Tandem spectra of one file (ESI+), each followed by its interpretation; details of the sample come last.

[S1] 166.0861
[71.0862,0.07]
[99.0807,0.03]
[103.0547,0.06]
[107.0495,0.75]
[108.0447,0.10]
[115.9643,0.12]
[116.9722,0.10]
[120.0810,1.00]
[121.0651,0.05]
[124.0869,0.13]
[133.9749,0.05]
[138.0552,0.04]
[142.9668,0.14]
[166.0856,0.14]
Ion C9H12NO2+, likely [M+H]+ of C9H11NO2; structure open. It comes off at 11.1 min.
Fragment ions: m/z 103.0547 C8H7+; m/z 107.0495 C7H7O+; m/z 108.0447 C6H6NO+; m/z 120.0810 C8H10N+; m/z 121.0651 C8H9O+; m/z 138.0552 C7H8NO2+; m/z 166.0856 precursor
Candidates for C9H11NO2 [M+H]+, with the chance of each: Phenylalanine, NC(Cc1ccccc1)C(=O)O: 0.46; not listed: 0.54

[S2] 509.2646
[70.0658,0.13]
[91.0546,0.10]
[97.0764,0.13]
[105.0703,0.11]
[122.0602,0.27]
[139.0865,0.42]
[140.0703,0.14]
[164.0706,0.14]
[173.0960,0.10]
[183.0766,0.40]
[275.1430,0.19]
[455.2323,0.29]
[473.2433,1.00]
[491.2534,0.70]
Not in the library, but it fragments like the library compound (CC(=O)C1C(C)CC2C1C=CC1C3CC=CC(=O)NCCCc4[nH]c(O)c(c4O)C(=O)C=CC3CC12) offset by +15.9949 = +O. Ion C29H37N2O6+, neutral C29H36N2O6. The scaffold is a hypothesis. It comes off at 11.2 min.
Fragment ions: m/z 70.0658 C4H8N+; m/z 91.0546 C7H7+; m/z 97.0764 C5H9N2+; m/z 105.0703 C8H9+; m/z 122.0602 C7H8NO+; m/z 139.0865 C7H11N2O+; m/z 140.0703 C7H10NO2+; m/z 164.0706 C9H10NO2+; m/z 173.0960 C12H13O+; m/z 183.0766 C8H11N2O3+; m/z 455.2323 C29H31N2O3+; m/z 473.2433 C29H33N2O4+; m/z 491.2534 C29H35N2O5+

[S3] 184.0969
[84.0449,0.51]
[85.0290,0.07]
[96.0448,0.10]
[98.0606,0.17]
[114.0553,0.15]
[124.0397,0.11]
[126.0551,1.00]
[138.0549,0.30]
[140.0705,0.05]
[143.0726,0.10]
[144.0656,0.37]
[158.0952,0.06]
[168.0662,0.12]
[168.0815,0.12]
Composition C9H14NO3+; not identified further. It comes off at 11.3 min.
Fragment ions: m/z 84.0449 C4H6NO+; m/z 85.0290 C4H5O2+; m/z 96.0448 C5H6NO+; m/z 98.0606 C5H8NO+; m/z 114.0553 C5H8NO2+; m/z 124.0397 C6H6NO2+; m/z 126.0551 C6H8NO2+; m/z 138.0549 C7H8NO2+; m/z 140.0705 C7H10NO2+; m/z 144.0656 C6H10NO3+; m/z 168.0662 C8H10NO3+

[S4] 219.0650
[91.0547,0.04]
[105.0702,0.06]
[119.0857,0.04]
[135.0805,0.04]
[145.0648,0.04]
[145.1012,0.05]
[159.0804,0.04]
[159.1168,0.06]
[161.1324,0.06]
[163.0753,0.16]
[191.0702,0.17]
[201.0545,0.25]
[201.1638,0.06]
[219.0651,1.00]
Composition C12H11O4+; not identified further. It comes off at 11.4 min.
Fragment ions: m/z 91.0547 C7H7+; m/z 105.0702 C8H9+; m/z 119.0857 C9H11+; m/z 135.0805 C9H11O+; m/z 145.0648 C10H9O+; m/z 163.0753 C10H11O2+; m/z 191.0702 C11H11O3+; m/z 201.0545 C12H9O3+; m/z 219.0651 precursor

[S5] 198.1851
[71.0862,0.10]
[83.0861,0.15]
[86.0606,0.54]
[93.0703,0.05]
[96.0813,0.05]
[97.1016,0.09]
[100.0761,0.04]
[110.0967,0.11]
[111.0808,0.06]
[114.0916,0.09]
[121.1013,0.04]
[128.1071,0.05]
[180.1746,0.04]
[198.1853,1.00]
Ion C12H24NO+, likely [M+H]+ of C12H23NO; structure open. It comes off at 11.6 min.
Fragment ions: m/z 71.0862 C5H11+; m/z 83.0861 C6H11+; m/z 86.0606 C4H8NO+; m/z 93.0703 C7H9+; m/z 96.0813 C6H10N+; m/z 97.1016 C7H13+; m/z 100.0761 C5H10NO+; m/z 110.0967 C7H12N+; m/z 111.0808 C7H11O+; m/z 114.0916 C6H12NO+; m/z 121.1013 C9H13+; m/z 128.1071 C7H14NO+; m/z 180.1746 C12H22N+; m/z 198.1853 precursor

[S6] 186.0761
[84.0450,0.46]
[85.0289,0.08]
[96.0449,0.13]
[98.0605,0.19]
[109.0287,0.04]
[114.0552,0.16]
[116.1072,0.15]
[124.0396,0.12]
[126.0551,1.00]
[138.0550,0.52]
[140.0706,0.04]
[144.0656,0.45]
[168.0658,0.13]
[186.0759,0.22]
Composition C8H12NO4+; not identified further. It comes off at 11.7 min.
Fragment ions: m/z 84.0450 C4H6NO+; m/z 85.0289 C4H5O2+; m/z 96.0449 C5H6NO+; m/z 98.0605 C5H8NO+; m/z 114.0552 C5H8NO2+; m/z 124.0396 C6H6NO2+; m/z 126.0551 C6H8NO2+; m/z 138.0550 C7H8NO2+; m/z 140.0706 C7H10NO2+; m/z 144.0656 C6H10NO3+; m/z 168.0658 C8H10NO3+; m/z 186.0759 precursor

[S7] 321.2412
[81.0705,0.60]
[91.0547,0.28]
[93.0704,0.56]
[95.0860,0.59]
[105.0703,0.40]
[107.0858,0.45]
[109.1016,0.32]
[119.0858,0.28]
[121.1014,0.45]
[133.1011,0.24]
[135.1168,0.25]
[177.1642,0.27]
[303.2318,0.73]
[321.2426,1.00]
Composition C20H33O3+; not identified further. It comes off at 11.9 min.
Fragment ions: m/z 81.0705 C6H9+; m/z 91.0547 C7H7+; m/z 93.0704 C7H9+; m/z 95.0860 C7H11+; m/z 105.0703 C8H9+; m/z 107.0858 C8H11+; m/z 109.1016 C8H13+; m/z 119.0858 C9H11+; m/z 121.1014 C9H13+; m/z 133.1011 C10H13+; m/z 135.1168 C10H15+; m/z 177.1642 C13H21+; m/z 303.2318 C20H31O2+; m/z 321.2426 precursor

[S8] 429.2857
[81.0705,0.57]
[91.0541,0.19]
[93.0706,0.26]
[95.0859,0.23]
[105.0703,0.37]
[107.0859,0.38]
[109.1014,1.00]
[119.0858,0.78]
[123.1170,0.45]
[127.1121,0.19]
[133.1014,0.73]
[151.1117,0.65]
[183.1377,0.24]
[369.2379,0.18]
Ion C23H41O7+, likely [M+H]+ of C23H40O7; structure open. It comes off at 11.9 min.
Fragment ions: m/z 81.0705 C6H9+; m/z 91.0541 C7H7+; m/z 93.0706 C7H9+; m/z 95.0859 C7H11+; m/z 105.0703 C8H9+; m/z 107.0859 C8H11+; m/z 109.1014 C8H13+; m/z 119.0858 C9H11+; m/z 123.1170 C9H15+; m/z 127.1121 C8H15O+; m/z 133.1014 C10H13+; m/z 151.1117 C10H15O+; m/z 183.1377 C11H19O2+
Candidates for C23H40O7 [M+H]+, with the chance of each: CCCCCC(CC(O)CC(=O)OC(CC=CC(=O)OC)CCCCC)OC(C)=O (in silico): 0.06; CCCCCC1CC(OC)CC(=O)OC(CCCCC)CC(OC(C)=O)CC(=O)O1 (in silico): 0.04; not listed: 0.90

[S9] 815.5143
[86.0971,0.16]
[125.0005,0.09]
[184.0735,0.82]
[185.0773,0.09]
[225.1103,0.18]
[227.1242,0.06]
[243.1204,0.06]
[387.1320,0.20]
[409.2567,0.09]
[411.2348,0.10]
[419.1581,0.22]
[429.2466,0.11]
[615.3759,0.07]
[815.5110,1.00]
No confident match or formula. It comes off at 12.2 min.

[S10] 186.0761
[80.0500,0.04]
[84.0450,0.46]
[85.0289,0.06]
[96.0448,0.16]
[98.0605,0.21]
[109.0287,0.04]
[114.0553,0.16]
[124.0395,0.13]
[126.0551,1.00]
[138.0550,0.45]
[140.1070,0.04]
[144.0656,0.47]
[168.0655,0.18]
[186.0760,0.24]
Composition C8H12NO4+; not identified further. It comes off at 12.3 min.
Fragment ions: m/z 80.0500 C5H6N+; m/z 84.0450 C4H6NO+; m/z 85.0289 C4H5O2+; m/z 96.0448 C5H6NO+; m/z 98.0605 C5H8NO+; m/z 109.0287 C6H5O2+; m/z 114.0553 C5H8NO2+; m/z 124.0395 C6H6NO2+; m/z 126.0551 C6H8NO2+; m/z 138.0550 C7H8NO2+; m/z 144.0656 C6H10NO3+; m/z 168.0655 C8H10NO3+; m/z 186.0760 precursor

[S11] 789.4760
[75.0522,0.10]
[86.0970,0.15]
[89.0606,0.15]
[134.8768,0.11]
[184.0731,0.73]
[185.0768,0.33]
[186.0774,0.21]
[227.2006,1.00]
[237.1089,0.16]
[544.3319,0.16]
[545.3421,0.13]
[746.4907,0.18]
Unknown. It comes off at 12.6 min.

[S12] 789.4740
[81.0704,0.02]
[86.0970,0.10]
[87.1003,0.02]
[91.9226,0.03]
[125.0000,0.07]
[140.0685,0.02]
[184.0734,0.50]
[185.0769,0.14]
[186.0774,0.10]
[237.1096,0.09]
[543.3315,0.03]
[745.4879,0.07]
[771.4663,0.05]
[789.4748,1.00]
No confident match or formula. It comes off at 12.7 min.

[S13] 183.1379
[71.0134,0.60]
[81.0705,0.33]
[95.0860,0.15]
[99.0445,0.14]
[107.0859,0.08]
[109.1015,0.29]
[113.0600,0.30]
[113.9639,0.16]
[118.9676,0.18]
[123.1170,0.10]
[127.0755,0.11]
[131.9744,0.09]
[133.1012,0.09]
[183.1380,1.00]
Ion C11H19O2+, likely [M+H]+ of C11H18O2; structure open. It comes off at 12.9 min.
Fragment ions: m/z 71.0134 C3H3O2+; m/z 81.0705 C6H9+; m/z 95.0860 C7H11+; m/z 99.0445 C5H7O2+; m/z 107.0859 C8H11+; m/z 109.1015 C8H13+; m/z 113.0600 C6H9O2+; m/z 123.1170 C9H15+; m/z 127.0755 C7H11O2+; m/z 133.1012 C10H13+; m/z 183.1380 precursor
Candidates for C11H18O2 [M+H]+, with the chance of each: 2-hexyl-2,3-dihydropyran-4-one, CCCCCCC1CC(=O)C=CO1: 0.14; not listed: 0.86

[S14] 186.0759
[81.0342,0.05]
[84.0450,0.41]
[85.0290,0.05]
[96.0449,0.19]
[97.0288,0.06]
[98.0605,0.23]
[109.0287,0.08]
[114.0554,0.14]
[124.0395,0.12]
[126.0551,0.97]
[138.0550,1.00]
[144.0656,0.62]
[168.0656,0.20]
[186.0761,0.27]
Composition C8H12NO4+; not identified further. It comes off at 12.9 min.
Fragment ions: m/z 81.0342 C5H5O+; m/z 84.0450 C4H6NO+; m/z 85.0290 C4H5O2+; m/z 96.0449 C5H6NO+; m/z 97.0288 C5H5O2+; m/z 98.0605 C5H8NO+; m/z 109.0287 C6H5O2+; m/z 114.0554 C5H8NO2+; m/z 124.0395 C6H6NO2+; m/z 126.0551 C6H8NO2+; m/z 138.0550 C7H8NO2+; m/z 144.0656 C6H10NO3+; m/z 168.0656 C8H10NO3+; m/z 186.0761 precursor
Candidates, with the chance of each: N-acetylglucosamine, CC(=O)NC1C(O)OC(CO)C(O)C1O as [M+H-2H2O]+: 0.30; N-Acetyl-D-Mannosamine, CC(=O)NC(C=O)C(O)C(O)C(O)CO as [M+H-2H2O]+: 0.13; CC(=O)NC1C2OCC(O2)C(O)C1O as [M+H-H2O]+: 0.09; 2-Acetamidoglucal, CC(=O)NC1=COC(CO)C(O)C1O as [M+H-H2O]+: 0.08; CC(=O)NC1=CC(O)C(CO)OC1O as [M+H-H2O]+: 0.06; not listed: 0.34

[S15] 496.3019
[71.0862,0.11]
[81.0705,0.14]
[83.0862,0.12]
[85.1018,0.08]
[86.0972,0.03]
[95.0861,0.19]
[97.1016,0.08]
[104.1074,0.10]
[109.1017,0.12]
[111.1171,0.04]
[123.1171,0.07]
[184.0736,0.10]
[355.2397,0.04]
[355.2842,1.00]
Composition C23H47NO8P+; not identified further. It comes off at 13.2 min.
Fragment ions: m/z 71.0862 C5H11+; m/z 81.0705 C6H9+; m/z 83.0862 C6H11+; m/z 85.1018 C6H13+; m/z 95.0861 C7H11+; m/z 97.1016 C7H13+; m/z 104.1074 C5H14NO+; m/z 109.1017 C8H13+; m/z 123.1171 C9H15+; m/z 184.0736 C5H15NO4P+; m/z 355.2842 C21H39O4+

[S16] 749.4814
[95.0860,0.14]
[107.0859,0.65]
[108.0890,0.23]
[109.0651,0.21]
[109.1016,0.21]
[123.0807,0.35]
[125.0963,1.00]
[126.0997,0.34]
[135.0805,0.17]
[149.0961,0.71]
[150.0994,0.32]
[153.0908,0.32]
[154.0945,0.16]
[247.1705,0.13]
Composition C42H69O11+; not identified further. It comes off at 13.3 min.
Fragment ions: m/z 95.0860 C7H11+; m/z 107.0859 C8H11+; m/z 109.0651 C7H9O+; m/z 109.1016 C8H13+; m/z 123.0807 C8H11O+; m/z 125.0963 C8H13O+; m/z 135.0805 C9H11O+; m/z 149.0961 C10H13O+; m/z 153.0908 C9H13O2+; m/z 247.1705 C16H23O2+

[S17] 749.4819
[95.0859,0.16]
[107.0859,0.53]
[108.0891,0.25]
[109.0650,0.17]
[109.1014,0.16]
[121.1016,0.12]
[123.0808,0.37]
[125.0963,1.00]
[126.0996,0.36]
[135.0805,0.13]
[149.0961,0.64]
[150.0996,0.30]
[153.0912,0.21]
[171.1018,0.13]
Composition C42H69O11+; not identified further. It comes off at 13.4 min.
Fragment ions: m/z 95.0859 C7H11+; m/z 107.0859 C8H11+; m/z 109.0650 C7H9O+; m/z 109.1014 C8H13+; m/z 121.1016 C9H13+; m/z 123.0808 C8H11O+; m/z 125.0963 C8H13O+; m/z 135.0805 C9H11O+; m/z 149.0961 C10H13O+; m/z 153.0912 C9H13O2+; m/z 171.1018 C9H15O3+

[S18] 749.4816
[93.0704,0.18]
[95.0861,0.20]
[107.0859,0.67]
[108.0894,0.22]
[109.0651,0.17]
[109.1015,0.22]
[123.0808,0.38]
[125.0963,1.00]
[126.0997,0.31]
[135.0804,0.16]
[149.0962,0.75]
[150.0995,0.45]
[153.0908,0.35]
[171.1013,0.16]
Composition C42H69O11+; not identified further. It comes off at 13.4 min.
Fragment ions: m/z 93.0704 C7H9+; m/z 95.0861 C7H11+; m/z 107.0859 C8H11+; m/z 109.0651 C7H9O+; m/z 109.1015 C8H13+; m/z 123.0808 C8H11O+; m/z 125.0963 C8H13O+; m/z 135.0804 C9H11O+; m/z 149.0962 C10H13O+; m/z 153.0908 C9H13O2+; m/z 171.1013 C9H15O3+

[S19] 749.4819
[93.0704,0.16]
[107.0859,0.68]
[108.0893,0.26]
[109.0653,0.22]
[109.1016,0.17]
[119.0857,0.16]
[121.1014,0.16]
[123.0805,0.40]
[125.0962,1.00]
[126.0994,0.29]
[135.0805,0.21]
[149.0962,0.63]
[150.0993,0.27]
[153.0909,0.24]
Composition C42H69O11+; not identified further. It comes off at 13.4 min.
Fragment ions: m/z 93.0704 C7H9+; m/z 107.0859 C8H11+; m/z 109.0653 C7H9O+; m/z 109.1016 C8H13+; m/z 119.0857 C9H11+; m/z 121.1014 C9H13+; m/z 123.0805 C8H11O+; m/z 125.0962 C8H13O+; m/z 135.0805 C9H11O+; m/z 149.0962 C10H13O+; m/z 153.0909 C9H13O2+

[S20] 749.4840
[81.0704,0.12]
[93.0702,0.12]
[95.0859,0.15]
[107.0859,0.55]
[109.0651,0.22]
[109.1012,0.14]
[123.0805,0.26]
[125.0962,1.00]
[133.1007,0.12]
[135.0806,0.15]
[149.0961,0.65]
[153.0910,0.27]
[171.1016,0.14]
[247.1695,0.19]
Composition C42H69O11+; not identified further. It comes off at 13.5 min.
Fragment ions: m/z 81.0704 C6H9+; m/z 93.0702 C7H9+; m/z 95.0859 C7H11+; m/z 107.0859 C8H11+; m/z 109.0651 C7H9O+; m/z 109.1012 C8H13+; m/z 123.0805 C8H11O+; m/z 125.0962 C8H13O+; m/z 133.1007 C10H13+; m/z 135.0806 C9H11O+; m/z 149.0961 C10H13O+; m/z 153.0910 C9H13O2+; m/z 171.1016 C9H15O3+; m/z 247.1695 C16H23O2+

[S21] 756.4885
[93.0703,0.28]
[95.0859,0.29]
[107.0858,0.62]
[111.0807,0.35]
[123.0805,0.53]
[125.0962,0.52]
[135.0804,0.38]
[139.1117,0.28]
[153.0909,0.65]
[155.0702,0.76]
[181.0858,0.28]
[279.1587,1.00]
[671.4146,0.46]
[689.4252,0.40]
Ion C40H70NO12+, likely [M+NH4]+ of C40H66O12; structure open. It comes off at 13.8 min.
Fragment ions: m/z 93.0703 C7H9+; m/z 95.0859 C7H11+; m/z 107.0858 C8H11+; m/z 111.0807 C7H11O+; m/z 123.0805 C8H11O+; m/z 125.0962 C8H13O+; m/z 135.0804 C9H11O+; m/z 139.1117 C9H15O+; m/z 153.0909 C9H13O2+; m/z 155.0702 C8H11O3+; m/z 181.0858 C10H13O3+; m/z 279.1587 C16H23O4+; m/z 671.4146 C39H59O9+; m/z 689.4252 C39H61O10+

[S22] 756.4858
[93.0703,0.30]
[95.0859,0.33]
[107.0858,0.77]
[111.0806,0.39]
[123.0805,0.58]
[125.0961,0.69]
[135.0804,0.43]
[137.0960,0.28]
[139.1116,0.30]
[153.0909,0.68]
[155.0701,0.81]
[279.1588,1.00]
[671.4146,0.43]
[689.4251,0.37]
Ion C40H70NO12+, likely [M+NH4]+ of C40H66O12; structure open. It comes off at 14.0 min.
Fragment ions: m/z 93.0703 C7H9+; m/z 95.0859 C7H11+; m/z 107.0858 C8H11+; m/z 111.0806 C7H11O+; m/z 123.0805 C8H11O+; m/z 125.0961 C8H13O+; m/z 135.0804 C9H11O+; m/z 137.0960 C9H13O+; m/z 139.1116 C9H15O+; m/z 153.0909 C9H13O2+; m/z 155.0701 C8H11O3+; m/z 279.1588 C16H23O4+; m/z 671.4146 C39H59O9+; m/z 689.4251 C39H61O10+

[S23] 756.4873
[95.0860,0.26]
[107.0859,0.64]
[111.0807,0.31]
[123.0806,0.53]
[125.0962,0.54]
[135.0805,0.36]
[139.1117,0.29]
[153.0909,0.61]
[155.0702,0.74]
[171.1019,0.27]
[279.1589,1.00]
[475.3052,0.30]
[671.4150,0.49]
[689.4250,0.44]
Ion C40H70NO12+, likely [M+NH4]+ of C40H66O12; structure open. It comes off at 14.2 min.
Fragment ions: m/z 95.0860 C7H11+; m/z 107.0859 C8H11+; m/z 111.0807 C7H11O+; m/z 123.0806 C8H11O+; m/z 125.0962 C8H13O+; m/z 135.0805 C9H11O+; m/z 139.1117 C9H15O+; m/z 153.0909 C9H13O2+; m/z 155.0702 C8H11O3+; m/z 171.1019 C9H15O3+; m/z 279.1589 C16H23O4+; m/z 475.3052 C28H43O6+; m/z 671.4150 C39H59O9+; m/z 689.4250 C39H61O10+

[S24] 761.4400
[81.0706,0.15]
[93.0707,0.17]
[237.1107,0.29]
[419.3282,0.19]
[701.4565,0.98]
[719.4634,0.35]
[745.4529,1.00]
Unassigned. It comes off at 14.3 min.

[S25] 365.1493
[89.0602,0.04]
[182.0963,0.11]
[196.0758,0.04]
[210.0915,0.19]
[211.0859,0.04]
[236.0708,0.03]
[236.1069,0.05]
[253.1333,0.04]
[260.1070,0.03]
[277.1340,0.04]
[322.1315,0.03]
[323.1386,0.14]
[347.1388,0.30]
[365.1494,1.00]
Ion C21H21N2O4+, likely [M+H]+ of C21H20N2O4; structure open. It comes off at 14.4 min.
Fragment ions: m/z 182.0963 C13H12N+; m/z 196.0758 C13H10NO+; m/z 210.0915 C14H12NO+; m/z 236.0708 C15H10NO2+; m/z 236.1069 C16H14NO+; m/z 253.1333 C16H17N2O+; m/z 260.1070 C18H14NO+; m/z 277.1340 C18H17N2O+; m/z 323.1386 C19H19N2O3+; m/z 347.1388 C21H19N2O3+; m/z 365.1494 precursor

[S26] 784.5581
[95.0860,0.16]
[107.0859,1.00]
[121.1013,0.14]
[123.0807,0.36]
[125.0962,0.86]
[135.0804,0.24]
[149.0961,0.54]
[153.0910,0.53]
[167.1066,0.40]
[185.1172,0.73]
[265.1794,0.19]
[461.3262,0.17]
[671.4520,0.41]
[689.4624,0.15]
Ion C43H78NO11+, likely [M+NH4]+ of C43H74O11; structure open. It comes off at 14.8 min.
Fragment ions: m/z 95.0860 C7H11+; m/z 107.0859 C8H11+; m/z 121.1013 C9H13+; m/z 123.0807 C8H11O+; m/z 125.0962 C8H13O+; m/z 135.0804 C9H11O+; m/z 149.0961 C10H13O+; m/z 153.0910 C9H13O2+; m/z 167.1066 C10H15O2+; m/z 185.1172 C10H17O3+; m/z 265.1794 C16H25O3+; m/z 461.3262 C28H45O5+; m/z 671.4520 C40H63O8+; m/z 689.4624 C40H65O9+

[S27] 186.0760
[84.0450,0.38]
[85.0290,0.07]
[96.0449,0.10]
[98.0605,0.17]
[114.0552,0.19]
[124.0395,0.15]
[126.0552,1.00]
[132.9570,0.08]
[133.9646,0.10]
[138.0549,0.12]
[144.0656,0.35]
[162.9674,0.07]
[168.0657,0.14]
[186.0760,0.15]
Composition C8H12NO4+; not identified further. It comes off at 15.6 min.
Fragment ions: m/z 84.0450 C4H6NO+; m/z 85.0290 C4H5O2+; m/z 96.0449 C5H6NO+; m/z 98.0605 C5H8NO+; m/z 114.0552 C5H8NO2+; m/z 124.0395 C6H6NO2+; m/z 126.0552 C6H8NO2+; m/z 138.0549 C7H8NO2+; m/z 144.0656 C6H10NO3+; m/z 168.0657 C8H10NO3+; m/z 186.0760 precursor

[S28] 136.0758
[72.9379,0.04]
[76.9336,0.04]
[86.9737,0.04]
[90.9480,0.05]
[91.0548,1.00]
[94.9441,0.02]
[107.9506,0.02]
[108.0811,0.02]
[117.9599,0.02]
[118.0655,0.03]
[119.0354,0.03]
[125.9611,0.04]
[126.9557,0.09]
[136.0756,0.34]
Composition C8H10NO+; not identified further. It comes off at 15.9 min.
Fragment ions: m/z 91.0548 C7H7+; m/z 136.0756 precursor

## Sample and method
Acquired on: Q Exactive
Extract: ethyl acetate
Medium: modified YMS agar
Run type: medium control
Data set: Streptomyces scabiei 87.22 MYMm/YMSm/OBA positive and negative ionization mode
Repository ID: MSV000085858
